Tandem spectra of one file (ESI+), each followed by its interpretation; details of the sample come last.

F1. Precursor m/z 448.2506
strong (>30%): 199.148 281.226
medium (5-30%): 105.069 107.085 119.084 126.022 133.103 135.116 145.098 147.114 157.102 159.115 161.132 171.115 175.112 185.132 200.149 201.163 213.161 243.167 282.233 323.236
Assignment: Tentative composition C25H38NO4S+. Likely class: Steroids and steroid derivatives. (p = 0.87). Eluted at 3.5 min.
Assigned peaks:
  m/z 105.069 C8H9+
  m/z 107.085 C8H11+
  m/z 119.084 C9H11+
  m/z 126.022 C2H8NO3S+
  m/z 133.103 C7H17S+
  m/z 135.116 C10H15+
  m/z 157.102 C12H13+
  m/z 159.115 C12H15+
  m/z 161.132 C12H17+
  m/z 171.115 C13H15+
  m/z 185.132 C14H17+
  m/z 201.163 C15H21+
  m/z 213.161 C16H21+

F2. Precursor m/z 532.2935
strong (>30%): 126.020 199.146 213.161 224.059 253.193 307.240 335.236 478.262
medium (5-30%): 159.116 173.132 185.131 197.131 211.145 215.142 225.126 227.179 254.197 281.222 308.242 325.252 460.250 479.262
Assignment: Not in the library, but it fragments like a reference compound (CC(CCC(O)C(C)C(=O)NCCS(=O)(=O)O)C1CCC2C3C(O)CC4CC(O)CCC4(C)C3CC(O)C12C) offset by -42.0470 = -C3H6. (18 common, 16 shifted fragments) So [M+H]+ of C26H45NO8S. Treat the relationship as a lead only. Eluted at 4.0 min.
Assigned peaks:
  m/z 126.020 C2H8NO3S+
  m/z 159.116 C12H15+
  m/z 173.132 C13H17+
  m/z 185.131 C14H17+
  m/z 197.131 C15H17+
  m/z 199.146 C15H19+
  m/z 211.145 C16H19+
  m/z 213.161 C16H21+
  m/z 225.126 C16H17O+
  m/z 227.179 C17H23+
  m/z 253.193 C19H25+
  m/z 281.222 C21H29+
  m/z 307.240 C23H31+
  m/z 460.250 C26H38NO4S+ loss of H8O4
  m/z 478.262 C26H40NO5S+ loss of 3 H2O

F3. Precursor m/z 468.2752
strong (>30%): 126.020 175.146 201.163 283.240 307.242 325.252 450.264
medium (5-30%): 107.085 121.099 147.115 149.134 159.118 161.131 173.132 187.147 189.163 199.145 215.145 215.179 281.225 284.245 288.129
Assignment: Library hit: CC(CC(=O)NCCS(=O)(=O)O)C1CCC2C3C(O)CC4CC(O)CCC4(C)C3CCC12C; C25H43NO6S; [M+H-H2O]+. Eluted at 4.2 min.
Assigned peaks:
  m/z 107.085 C8H11+
  m/z 121.099 C9H13+
  m/z 126.020 C2H8NO3S+
  m/z 147.115 C11H15+
  m/z 159.118 C9H19S+
  m/z 161.131 C12H17+
  m/z 173.132 C13H17+
  m/z 175.146 C13H19+
  m/z 187.147 C14H19+
  m/z 189.163 C14H21+
  m/z 199.145 C15H19+
  m/z 201.163 C15H21+
  m/z 215.145 C12H23OS+
  m/z 215.179 C16H23+
  m/z 283.240 C21H31+
  m/z 450.264 C25H40NO4S+ loss of H2O

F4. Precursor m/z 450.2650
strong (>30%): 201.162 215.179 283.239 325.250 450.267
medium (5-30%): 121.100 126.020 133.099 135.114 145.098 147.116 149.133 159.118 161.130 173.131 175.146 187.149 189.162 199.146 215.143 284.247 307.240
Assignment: The ion is C25H40NO4S+. (p = 0.99) Possibly an in-source product of F3. Eluted at 4.2 min.
Assigned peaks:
  m/z 121.100 C9H13+
  m/z 126.020 C2H8NO3S+
  m/z 133.099 C10H13+
  m/z 135.114 C10H15+
  m/z 147.116 C11H15+
  m/z 149.133 C11H17+
  m/z 161.130 C12H17+
  m/z 173.131 C13H17+
  m/z 175.146 C13H19+
  m/z 189.162 C14H21+
  m/z 199.146 C15H19+
  m/z 201.162 C15H21+
  m/z 215.143 C15H19O+
  m/z 215.179 C16H23+
  m/z 283.239 C21H31+
  m/z 307.240 C23H31+
  m/z 450.267 precursor

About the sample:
Source given for the study: animalia
Mass spectrometer: maXis
Preparation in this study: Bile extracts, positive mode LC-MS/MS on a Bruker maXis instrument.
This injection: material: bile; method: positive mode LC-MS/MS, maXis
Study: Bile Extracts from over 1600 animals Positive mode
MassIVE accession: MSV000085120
